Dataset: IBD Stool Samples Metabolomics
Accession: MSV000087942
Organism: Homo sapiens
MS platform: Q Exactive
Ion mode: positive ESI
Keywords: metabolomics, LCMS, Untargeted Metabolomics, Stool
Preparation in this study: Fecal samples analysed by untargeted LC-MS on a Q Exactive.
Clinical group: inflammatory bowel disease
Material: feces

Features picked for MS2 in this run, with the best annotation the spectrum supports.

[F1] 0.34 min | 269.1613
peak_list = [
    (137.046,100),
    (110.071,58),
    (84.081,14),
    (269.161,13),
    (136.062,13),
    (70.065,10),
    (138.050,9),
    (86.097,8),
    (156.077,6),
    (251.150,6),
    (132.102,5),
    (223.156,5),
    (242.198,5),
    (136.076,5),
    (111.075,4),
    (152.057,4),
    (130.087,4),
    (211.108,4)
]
C12H21N4O3+; most likely C12H20N4O3 as [M+H]+. No structure assigned. Likely class: Carboxylic acids and derivatives. (p = 0.97).
Fragment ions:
  70.065 C4H8N+
  84.081 C5H10N+
  86.097 C5H12N+
  110.071 C5H8N3+
  132.102 C6H14NO2+
  136.076 C8H10NO+
  137.046 C5H5N4O+
  156.077 C6H10N3O2+
  223.156 C11H19N4O+
  251.150 C12H19N4O2+
  269.161 precursor
Candidates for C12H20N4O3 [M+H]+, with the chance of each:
  Histidinyl-Isoleucine, CCC(C)C(NC(=O)C(N)Cc1c[nH]cn1)C(=O)O (12%)
  Histidinyl-Leucine, CC(C)CC(NC(=O)C(N)Cc1c[nH]cn1)C(=O)O (10%)
  other (78%)

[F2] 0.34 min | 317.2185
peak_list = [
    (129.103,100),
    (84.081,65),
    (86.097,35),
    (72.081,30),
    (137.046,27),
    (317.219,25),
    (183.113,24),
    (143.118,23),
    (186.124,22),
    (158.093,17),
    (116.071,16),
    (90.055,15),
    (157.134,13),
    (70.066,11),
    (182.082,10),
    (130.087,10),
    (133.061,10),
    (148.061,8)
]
C14H29N4O4+; most likely C14H28N4O4 as [M+H]+. No structure assigned. Likely class: Polypeptides. (p = 0.97).
Fragment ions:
  70.066 C4H8N+
  72.081 C4H10N+
  84.081 C5H10N+
  86.097 C5H12N+
  90.055 C3H8NO2+
  116.071 C5H10NO2+
  129.103 C6H13N2O+
  130.087 C6H12NO2+
  133.061 C4H9N2O3+
  137.046 C5H5N4O+
  143.118 C7H15N2O+
  148.061 C5H10NO4+
  157.134 C8H17N2O+
  158.093 C6H12N3O2+
  183.113 C9H15N2O2+
  186.124 C8H16N3O2+
  317.219 precursor

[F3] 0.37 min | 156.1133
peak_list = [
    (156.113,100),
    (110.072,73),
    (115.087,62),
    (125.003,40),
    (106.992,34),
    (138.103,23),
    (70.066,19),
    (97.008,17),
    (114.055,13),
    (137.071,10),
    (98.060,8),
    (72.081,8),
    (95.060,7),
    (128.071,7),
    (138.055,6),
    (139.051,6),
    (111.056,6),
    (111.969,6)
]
Ion formula C7H14N3O+; adduct and structure open. (p = 0.93).
Fragment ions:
  70.066 C4H8N+
  72.081 C4H10N+
  95.060 C5H7N2+
  98.060 C5H8NO+
  110.072 C5H8N3+
  111.056 C5H7N2O+
  115.087 C5H11N2O+
  138.103 C7H12N3+
  156.113 precursor

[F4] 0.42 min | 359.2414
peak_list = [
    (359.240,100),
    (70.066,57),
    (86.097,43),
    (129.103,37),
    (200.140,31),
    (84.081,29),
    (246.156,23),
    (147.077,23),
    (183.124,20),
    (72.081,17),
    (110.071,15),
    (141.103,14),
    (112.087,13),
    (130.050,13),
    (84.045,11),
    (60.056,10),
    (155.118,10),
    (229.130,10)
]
C15H31N6O4+; most likely C15H30N6O4 as [M+H]+. No structure assigned. Likely class: Polypeptides. (p = 0.96).
Fragment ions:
  70.066 C4H8N+
  72.081 C4H10N+
  84.045 C4H6NO+
  84.081 C5H10N+
  86.097 C5H12N+
  110.071 C5H8N3+
  112.087 C5H10N3+
  129.103 C6H13N2O+
  130.050 C5H8NO3+
  141.103 C7H13N2O+
  147.077 C5H11N2O3+
  155.118 C8H15N2O+
  183.124 C8H15N4O+
  200.140 C9H18N3O2+
  229.130 C9H17N4O3+
  246.156 C9H20N5O3+
  359.240 precursor

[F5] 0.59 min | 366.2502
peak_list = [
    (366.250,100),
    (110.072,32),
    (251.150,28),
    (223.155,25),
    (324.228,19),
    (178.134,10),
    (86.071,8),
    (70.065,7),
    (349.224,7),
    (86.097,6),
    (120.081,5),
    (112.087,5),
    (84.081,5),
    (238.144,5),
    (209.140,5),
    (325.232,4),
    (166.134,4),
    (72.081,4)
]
Best ion formula, uncertain: C18H32N5O3+. (p = 0.70).
Fragment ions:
  70.065 C4H8N+
  72.081 C4H10N+
  84.081 C5H10N+
  86.071 C3H8N3+
  86.097 C5H12N+
  110.072 C5H8N3+
  112.087 C5H10N3+
  120.081 C8H10N+
  166.134 C9H16N3+
  178.134 C10H16N3+
  209.140 C10H17N4O+
  223.155 C11H19N4O+
  238.144 C13H20NO3+
  251.150 C12H19N4O2+
  324.228 C17H30N3O3+
  349.224 C18H29N4O3+
  366.250 precursor

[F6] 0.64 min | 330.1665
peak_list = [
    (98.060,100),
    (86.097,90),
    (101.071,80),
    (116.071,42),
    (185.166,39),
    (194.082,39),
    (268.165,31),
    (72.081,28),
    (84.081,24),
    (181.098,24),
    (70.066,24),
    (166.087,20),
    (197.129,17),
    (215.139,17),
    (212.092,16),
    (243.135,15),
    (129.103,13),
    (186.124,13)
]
Best ion formula, uncertain: C14H24N3O6+. (p = 0.56).
Fragment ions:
  70.066 C4H8N+
  72.081 C4H10N+
  84.081 C5H10N+
  86.097 C5H12N+
  98.060 C5H8NO+
  101.071 C4H9N2O+
  116.071 C5H10NO2+
  129.103 C6H13N2O+
  166.087 C9H12NO2+
  181.098 C9H13N2O2+
  185.166 C10H21N2O+
  186.124 C8H16N3O2+
  194.082 C10H12NO3+
  197.129 C10H17N2O2+
  212.092 C10H14NO4+
  215.139 C10H19N2O3+
  243.135 C11H19N2O4+
  268.165 C13H22N3O3+

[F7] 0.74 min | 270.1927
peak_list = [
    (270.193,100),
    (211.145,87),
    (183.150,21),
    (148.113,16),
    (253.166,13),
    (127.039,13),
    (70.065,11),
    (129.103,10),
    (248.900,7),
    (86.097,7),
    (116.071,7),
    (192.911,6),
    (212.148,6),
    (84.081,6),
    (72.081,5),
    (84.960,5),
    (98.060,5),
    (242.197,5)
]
C12H24N5O2+; most likely C12H23N5O2 as [M+H]+. No structure assigned. (p = 0.91).
Fragment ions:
  70.065 C4H8N+
  72.081 C4H10N+
  84.081 C5H10N+
  86.097 C5H12N+
  98.060 C5H8NO+
  116.071 C5H10NO2+
  129.103 C6H13N2O+
  148.113 C10H14N+
  183.150 C10H19N2O+
  211.145 C11H19N2O2+
  242.197 C11H24N5O+
  253.166 C12H21N4O2+
  270.193 precursor
Candidates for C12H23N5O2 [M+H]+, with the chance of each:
  cyclo(L-Leu-Arg), CC(C)CC1NC(=O)C(CCCNC(=N)N)NC1=O (39%)
  CCC(C)C1NC(=O)C(CCCNC(=N)N)NC1=O (in silico) (4%)
  other (57%)

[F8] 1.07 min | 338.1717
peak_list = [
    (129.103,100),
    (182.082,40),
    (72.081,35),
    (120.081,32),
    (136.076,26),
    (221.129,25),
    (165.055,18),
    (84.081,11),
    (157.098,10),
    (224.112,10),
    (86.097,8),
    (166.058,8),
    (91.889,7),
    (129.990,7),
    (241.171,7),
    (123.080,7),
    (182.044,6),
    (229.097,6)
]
C16H24N3O5+; most likely C16H23N3O5 as [M+H]+. No structure assigned. (p = 0.98).
Fragment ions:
  72.081 C4H10N+
  84.081 C5H10N+
  86.097 C5H12N+
  120.081 C8H10N+
  123.080 C8H11O+
  129.103 C6H13N2O+
  136.076 C8H10NO+
  157.098 C7H13N2O2+
  165.055 C9H9O3+
  182.082 C9H12NO3+
  221.129 C12H17N2O2+
  229.097 C13H13N2O2+
Candidates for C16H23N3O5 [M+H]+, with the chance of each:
  Gly-Val-Tyr, CC(C)C(NC(=O)CN)C(=O)NC(Cc1ccc(O)cc1)C(=O)O (19%)
  Val-Gly-Tyr, CC(C)C(N)C(=O)NCC(=O)NC(Cc1ccc(O)cc1)C(=O)O (4%)
  other (77%)

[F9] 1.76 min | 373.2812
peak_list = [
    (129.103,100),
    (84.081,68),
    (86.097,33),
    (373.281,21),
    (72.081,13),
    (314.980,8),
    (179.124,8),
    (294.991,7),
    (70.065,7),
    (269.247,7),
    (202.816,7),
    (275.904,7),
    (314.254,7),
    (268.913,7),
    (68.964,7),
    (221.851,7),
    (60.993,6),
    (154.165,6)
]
C18H37N4O4+; most likely C18H36N4O4 as [M+H]+. No structure assigned. (p = 0.95).
Fragment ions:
  70.065 C4H8N+
  72.081 C4H10N+
  84.081 C5H10N+
  86.097 C5H12N+
  129.103 C6H13N2O+
  373.281 precursor

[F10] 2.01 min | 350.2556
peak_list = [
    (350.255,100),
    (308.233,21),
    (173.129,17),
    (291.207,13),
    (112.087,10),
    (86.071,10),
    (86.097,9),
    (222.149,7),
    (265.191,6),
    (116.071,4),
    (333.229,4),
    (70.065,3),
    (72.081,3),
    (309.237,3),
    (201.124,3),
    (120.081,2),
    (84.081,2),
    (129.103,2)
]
C18H32N5O2+; most likely C18H31N5O2 as [M+H]+. No structure assigned. (p = 0.89).
Fragment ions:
  70.065 C4H8N+
  72.081 C4H10N+
  84.081 C5H10N+
  86.071 C3H8N3+
  86.097 C5H12N+
  112.087 C5H10N3+
  116.071 C5H10NO2+
  120.081 C8H10N+
  129.103 C6H13N2O+
  173.129 C8H17N2O2+
  222.149 C13H20NO2+
  265.191 C15H25N2O2+
  291.207 C17H27N2O2+
  308.233 C17H30N3O2+
  333.229 C18H29N4O2+
  350.255 precursor
Candidates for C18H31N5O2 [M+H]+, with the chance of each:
  N=C(N)N1CCN(CCCCN2C(=O)CC3(CCCC3)CC2=O)CC1 (in silico) (19%)
  other (81%)

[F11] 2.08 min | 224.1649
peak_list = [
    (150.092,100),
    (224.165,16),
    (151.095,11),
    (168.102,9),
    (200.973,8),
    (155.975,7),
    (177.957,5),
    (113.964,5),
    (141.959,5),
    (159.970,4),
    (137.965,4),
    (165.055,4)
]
C13H22NO2+; most likely C13H21NO2 as [M+H]+. No structure assigned. (p = 0.98).
Fragment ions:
  150.092 C9H12NO+
  168.102 C9H14NO2+
  224.165 precursor
Candidates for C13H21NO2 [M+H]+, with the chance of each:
  4-[2-(tert-butylamino)-1-hydroxyethyl]-2-methylphenol, Cc1cc(C(O)CNC(C)(C)C)ccc1O (44%)
  other (56%)

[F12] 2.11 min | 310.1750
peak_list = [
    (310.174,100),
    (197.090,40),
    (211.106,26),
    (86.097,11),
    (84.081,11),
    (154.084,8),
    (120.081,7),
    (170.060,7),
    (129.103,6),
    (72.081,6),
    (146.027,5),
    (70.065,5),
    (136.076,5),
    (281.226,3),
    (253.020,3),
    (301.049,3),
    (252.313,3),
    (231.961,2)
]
C13H25N3NaO4+; most likely C13H25N3O4 as [M+Na]+. No structure assigned. (p = 0.95).
Fragment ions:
  70.065 C4H8N+
  72.081 C4H10N+
  84.081 C5H10N+
  86.097 C5H12N+
  120.081 C8H10N+
  129.103 C6H13N2O+
  136.076 C8H10NO+
  154.084 C6H13NNaO2+
  170.060 C11H8NO+
  197.090 C7H14N2NaO3+
  211.106 C8H16N2NaO3+
  310.174 precursor
Candidates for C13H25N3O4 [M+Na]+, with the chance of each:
  Ile-Gly-Val, CCC(C)C(N)C(=O)NCC(=O)NC(C(=O)O)C(C)C (15%)
  other (85%)

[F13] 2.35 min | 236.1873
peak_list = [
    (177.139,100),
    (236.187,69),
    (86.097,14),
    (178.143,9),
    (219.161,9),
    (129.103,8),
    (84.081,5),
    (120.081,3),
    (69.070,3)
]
Ion formula C12H22N5+; adduct and structure open. (p = 0.99).
Fragment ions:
  84.081 C5H10N+
  86.097 C5H12N+
  177.139 C11H17N2+
  219.161 C12H19N4+
  236.187 precursor

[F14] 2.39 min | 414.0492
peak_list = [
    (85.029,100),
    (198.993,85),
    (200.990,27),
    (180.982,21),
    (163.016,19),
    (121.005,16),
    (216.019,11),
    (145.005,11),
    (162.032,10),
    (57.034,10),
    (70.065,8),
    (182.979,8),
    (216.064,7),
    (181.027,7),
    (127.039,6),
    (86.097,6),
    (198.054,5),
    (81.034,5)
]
Ion formula C12H23Cl3NO8+; adduct and structure open. Likely class: Organooxygen compounds. (p = 1.00).
Fragment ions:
  57.034 C3H5O+
  81.034 C5H5O+
  85.029 C4H5O2+
  121.005 C4H6ClO2+
  127.039 C6H7O3+
  145.005 C6H6ClO2+
  162.032 C6H9ClNO2+
  163.016 C6H8ClO3+
  180.982 C6H7Cl2O2+
  181.027 C6H10ClO4+
  198.054 C6H13ClNO4+
  198.993 C6H9Cl2O3+
  216.019 C6H12Cl2NO3+
  216.064 C6H15ClNO5+

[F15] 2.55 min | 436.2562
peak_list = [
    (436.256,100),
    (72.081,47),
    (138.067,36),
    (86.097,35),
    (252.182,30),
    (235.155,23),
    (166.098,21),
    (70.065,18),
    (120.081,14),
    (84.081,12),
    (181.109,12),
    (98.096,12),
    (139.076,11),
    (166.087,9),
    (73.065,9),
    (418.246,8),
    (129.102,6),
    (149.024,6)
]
Ion formula C21H34N5O5+; adduct and structure open. This ion alone may not settle the call. (p = 0.96).
Fragment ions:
  70.065 C4H8N+
  72.081 C4H10N+
  73.065 C4H9O+
  84.081 C5H10N+
  86.097 C5H12N+
  98.096 C6H12N+
  120.081 C8H10N+
  129.102 C6H13N2O+
  138.067 C6H8N3O+
  139.076 C8H11O2+
  149.024 C8H5O3+
  166.087 C9H12NO2+
  166.098 C8H12N3O+
  181.109 C8H13N4O+
  418.246 C21H32N5O4+
  436.256 precursor

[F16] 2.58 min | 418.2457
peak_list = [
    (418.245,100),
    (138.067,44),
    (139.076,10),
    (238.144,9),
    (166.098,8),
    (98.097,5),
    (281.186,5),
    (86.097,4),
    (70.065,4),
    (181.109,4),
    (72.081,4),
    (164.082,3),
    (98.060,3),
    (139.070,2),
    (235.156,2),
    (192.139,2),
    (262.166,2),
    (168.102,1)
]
C21H32N5O4+; most likely C21H31N5O4 as [M+H]+. No structure assigned. Likely class: Diazinanes. (p = 0.99).
Fragment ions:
  70.065 C4H8N+
  72.081 C4H10N+
  86.097 C5H12N+
  98.060 C5H8NO+
  98.097 C6H12N+
  138.067 C6H8N3O+
  139.076 C8H11O2+
  164.082 C8H10N3O+
  166.098 C8H12N3O+
  181.109 C8H13N4O+
  235.156 C12H19N4O+
  238.144 C13H20NO3+
  281.186 C15H25N2O3+
  418.245 precursor
Candidates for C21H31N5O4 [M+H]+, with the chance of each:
  O=C1CC2(CCCC2)C(O)C(=O)N1CCCCN1CCN(c2ncc(O)cn2)CC1 (39%)
  O=C1CC2(CCCC2)C(C(=O)NCCCCN2CCN(c3ncc(O)cn3)CC2)O1 (in silico) (7%)
  other (54%)

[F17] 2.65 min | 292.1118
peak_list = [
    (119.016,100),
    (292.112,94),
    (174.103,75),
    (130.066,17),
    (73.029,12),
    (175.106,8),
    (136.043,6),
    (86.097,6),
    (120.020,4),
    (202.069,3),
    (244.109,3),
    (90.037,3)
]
C14H18N3O2S+; most likely C14H17N3O2S as [M+H]+. No structure assigned. (p = 0.72).
Fragment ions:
  73.029 C3H5O2+
  86.097 C5H12N+
  119.016 C4H7O2S+
  130.066 C9H8N+
  136.043 C4H10NO2S+
  174.103 C10H12N3+
  292.112 precursor

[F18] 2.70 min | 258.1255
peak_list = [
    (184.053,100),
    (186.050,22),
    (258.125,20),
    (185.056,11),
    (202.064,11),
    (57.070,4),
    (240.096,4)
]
C13H21ClNO2+; most likely C13H20ClNO2 as [M+H]+. No structure assigned. (p = 0.96).
Fragment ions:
  57.070 C4H9+
  184.053 C9H11ClNO+
  202.064 C9H13ClNO2+
  258.125 precursor
Candidates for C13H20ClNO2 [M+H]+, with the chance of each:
  CC(NC(C)(C)C)C(O)c1ccc(O)c(Cl)c1 (45%)
  other (55%)

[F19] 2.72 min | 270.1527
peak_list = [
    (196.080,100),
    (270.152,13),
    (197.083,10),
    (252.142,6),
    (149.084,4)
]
C14H24NO2S+; most likely C14H23NO2S as [M+H]+. No structure assigned. (p = 1.00).
Fragment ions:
  196.080 C10H14NOS+
  252.142 C14H22NOS+
  270.152 precursor
Candidates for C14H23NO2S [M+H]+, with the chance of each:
  CSc1cc(C(O)C(C)NC(C)(C)C)ccc1O (in silico) (13%)
  other (87%)

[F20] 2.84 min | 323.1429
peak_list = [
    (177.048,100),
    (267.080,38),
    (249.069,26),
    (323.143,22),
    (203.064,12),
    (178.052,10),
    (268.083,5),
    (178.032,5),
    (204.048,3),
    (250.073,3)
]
C16H23N2O3S+; most likely C16H22N2O3S as [M+H]+. No structure assigned. (p = 0.76).
Fragment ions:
  177.048 C9H9N2S+
  178.032 C9H8NOS+
  203.064 C11H11N2S+
  249.069 C12H13N2O2S+
  267.080 C12H15N2O3S+
  323.143 precursor

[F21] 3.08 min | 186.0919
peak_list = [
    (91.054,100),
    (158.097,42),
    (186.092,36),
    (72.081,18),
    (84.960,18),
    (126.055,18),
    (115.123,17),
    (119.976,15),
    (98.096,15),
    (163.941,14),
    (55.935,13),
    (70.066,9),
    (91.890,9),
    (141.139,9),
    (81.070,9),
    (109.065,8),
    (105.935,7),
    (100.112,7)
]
Ion formula C12H12NO+; adduct and structure open. Possibly formed in the source. (p = 0.97).
Fragment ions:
  70.066 C4H8N+
  81.070 C6H9+
  91.054 C7H7+
  109.065 C7H9O+
  158.097 C11H12N+
  186.092 precursor

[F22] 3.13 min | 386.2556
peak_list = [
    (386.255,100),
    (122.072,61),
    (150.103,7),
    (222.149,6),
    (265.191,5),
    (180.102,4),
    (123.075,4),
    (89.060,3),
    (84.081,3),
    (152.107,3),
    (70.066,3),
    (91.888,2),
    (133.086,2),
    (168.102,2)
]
Level 3: C21H31N5O2 | [M+H]+ | buspirone or isomer | O=C1CC2(CCCC2)CC(=O)N1CCCCN1CCN(c2ncccn2)CC1. Belongs to Organoheterocyclic compounds > Diazinanes.
Fragment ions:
  122.072 C6H8N3+
  150.103 C8H12N3+
  152.107 C9H14NO+
  180.102 C10H14NO2+
  222.149 C13H20NO2+
  265.191 C15H25N2O2+
  386.255 precursor

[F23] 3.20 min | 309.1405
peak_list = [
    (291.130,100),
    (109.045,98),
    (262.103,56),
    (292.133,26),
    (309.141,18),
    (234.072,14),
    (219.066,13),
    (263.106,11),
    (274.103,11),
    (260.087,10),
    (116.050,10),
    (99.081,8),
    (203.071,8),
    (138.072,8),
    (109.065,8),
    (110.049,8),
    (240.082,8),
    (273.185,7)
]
C19H18FN2O+; most likely C19H17FN2O as [M+H]+. No structure assigned. (p = 0.94).
Fragment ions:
  99.081 C6H11O+
  109.045 C7H6F+
  109.065 C7H9O+
  116.050 C8H6N+
  138.072 C8H9FN+
  234.072 C16H9FN+
  240.082 C15H11FNO+
  260.087 C18H11FN+
  262.103 C18H13FN+
  274.103 C19H13FN+
  291.130 C19H16FN2+
  309.141 precursor
Candidates, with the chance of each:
  N#Cc1ccc2c(c1)COC2(CCCNCO)c1ccc(F)cc1 as [M+H-H2O]+ (11%)
  C=NCCCC1(c2ccc(F)cc2)OCc2cc(C#N)ccc21 as [M+H]+ (in silico) (7%)
  other (82%)

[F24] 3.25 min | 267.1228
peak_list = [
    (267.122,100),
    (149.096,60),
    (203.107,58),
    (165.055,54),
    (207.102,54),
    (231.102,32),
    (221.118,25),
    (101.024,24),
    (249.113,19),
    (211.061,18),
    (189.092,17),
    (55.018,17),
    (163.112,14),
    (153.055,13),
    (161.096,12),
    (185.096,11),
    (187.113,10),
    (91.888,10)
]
Best ion formula, uncertain: C14H19O5+. (p = 0.79).
Fragment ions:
  55.018 C3H3O+
  101.024 C4H5O3+
  149.096 C10H13O+
  153.055 C8H9O3+
  161.096 C11H13O+
  163.112 C11H15O+
  165.055 C9H9O3+
  185.096 C13H13O+
  187.113 C13H15O+
  189.092 C12H13O2+
  203.107 C13H15O2+
  207.102 C12H15O3+
  211.061 C10H11O5+
  221.118 C13H17O3+
  231.102 C14H15O3+
  249.113 C14H17O4+
  267.122 precursor

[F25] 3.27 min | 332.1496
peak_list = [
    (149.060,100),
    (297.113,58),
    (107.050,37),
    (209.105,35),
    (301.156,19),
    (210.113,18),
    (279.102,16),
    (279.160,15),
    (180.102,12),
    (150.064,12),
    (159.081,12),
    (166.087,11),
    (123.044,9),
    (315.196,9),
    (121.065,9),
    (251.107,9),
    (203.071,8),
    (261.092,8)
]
Ion formula C18H22NO5+; adduct and structure open. (p = 0.99).
Fragment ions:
  107.050 C7H7O+
  121.065 C8H9O+
  123.044 C7H7O2+
  149.060 C9H9O2+
  159.081 C11H11O+
  166.087 C9H12NO2+
  180.102 C10H14NO2+
  203.071 C12H11O3+
  209.105 C11H15NO3+•
  210.113 C11H16NO3+
  251.107 C17H15O2+
  261.092 C18H13O2+
  279.102 C18H15O3+
  297.113 C18H17O4+

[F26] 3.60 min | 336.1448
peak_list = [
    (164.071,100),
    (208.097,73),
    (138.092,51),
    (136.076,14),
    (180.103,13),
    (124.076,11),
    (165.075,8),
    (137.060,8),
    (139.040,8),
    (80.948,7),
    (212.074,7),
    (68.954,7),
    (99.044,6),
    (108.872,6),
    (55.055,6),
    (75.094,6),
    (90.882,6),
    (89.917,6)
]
Ion formula C17H22NO6+; adduct and structure open. (p = 0.94).
Fragment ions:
  55.055 C4H7+
  99.044 C5H7O2+
  124.076 C7H10NO+
  136.076 C8H10NO+
  137.060 C8H9O2+
  138.092 C8H12NO+
  139.040 C7H7O3+
  164.071 C9H10NO2+
  180.103 C10H14NO2+
  208.097 C11H14NO3+

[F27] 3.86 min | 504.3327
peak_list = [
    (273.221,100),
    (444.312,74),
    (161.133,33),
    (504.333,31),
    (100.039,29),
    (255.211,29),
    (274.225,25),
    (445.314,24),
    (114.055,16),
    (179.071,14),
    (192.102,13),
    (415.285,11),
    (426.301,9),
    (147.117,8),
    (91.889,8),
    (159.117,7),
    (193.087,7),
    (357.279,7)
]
Ion formula C29H46NO6+; adduct and structure open. (p = 0.97).
Fragment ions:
  100.039 C4H6NO2+
  114.055 C5H8NO2+
  147.117 C11H15+
  159.117 C12H15+
  161.133 C12H17+
  179.071 C10H11O3+
  192.102 C11H14NO2+
  193.087 C11H13O3+
  255.211 C19H27+
  273.221 C19H29O+
  357.279 C24H37O2+
  415.285 C26H39O4+
  426.301 C27H40NO3+
  444.312 C27H42NO4+
  504.333 precursor

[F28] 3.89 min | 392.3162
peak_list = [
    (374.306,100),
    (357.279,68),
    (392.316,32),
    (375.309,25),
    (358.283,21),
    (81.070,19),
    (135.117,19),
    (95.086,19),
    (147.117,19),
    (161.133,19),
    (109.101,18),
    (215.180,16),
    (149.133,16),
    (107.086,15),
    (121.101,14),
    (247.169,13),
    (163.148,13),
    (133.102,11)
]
Ion formula C24H42NO3+; adduct and structure open. (p = 1.00).
Fragment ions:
  81.070 C6H9+
  95.086 C7H11+
  107.086 C8H11+
  109.101 C8H13+
  121.101 C9H13+
  133.102 C10H13+
  135.117 C10H15+
  147.117 C11H15+
  149.133 C11H17+
  161.133 C12H17+
  163.148 C12H19+
  215.180 C16H23+
  247.169 C16H23O2+
  357.279 C24H37O2+
  374.306 C24H40NO2+
  392.316 precursor

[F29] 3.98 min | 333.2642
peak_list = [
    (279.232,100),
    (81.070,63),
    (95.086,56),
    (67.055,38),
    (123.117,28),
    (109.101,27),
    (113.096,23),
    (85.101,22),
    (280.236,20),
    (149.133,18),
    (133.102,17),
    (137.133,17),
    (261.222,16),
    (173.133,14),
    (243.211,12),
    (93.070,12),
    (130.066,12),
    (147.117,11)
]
C18H37O5+; most likely C18H36O5 as [M+H]+. No structure assigned. (p = 0.98).
Fragment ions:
  67.055 C5H7+
  81.070 C6H9+
  85.101 C6H13+
  93.070 C7H9+
  95.086 C7H11+
  109.101 C8H13+
  113.096 C7H13O+
  123.117 C9H15+
  133.102 C10H13+
  137.133 C10H17+
  147.117 C11H15+
  149.133 C11H17+
  173.133 C13H17+
  243.211 C18H27+
  261.222 C18H29O+
  279.232 C18H31O2+
Candidates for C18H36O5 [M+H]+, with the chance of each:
  CCCCCC(O)C(O)CC(O)CCCCCCCCC(=O)O (in silico) (5%)
  9,10,13-trihydroxystearic acid, CCCCCC(O)CCC(O)C(O)CCCCCCCC(=O)O (4%)
  9,12,13-trihydroxyoctadecanoic acid, CCCCCC(O)C(O)CCC(O)CCCCCCCC(=O)O (in silico) (3%)
  other (88%)
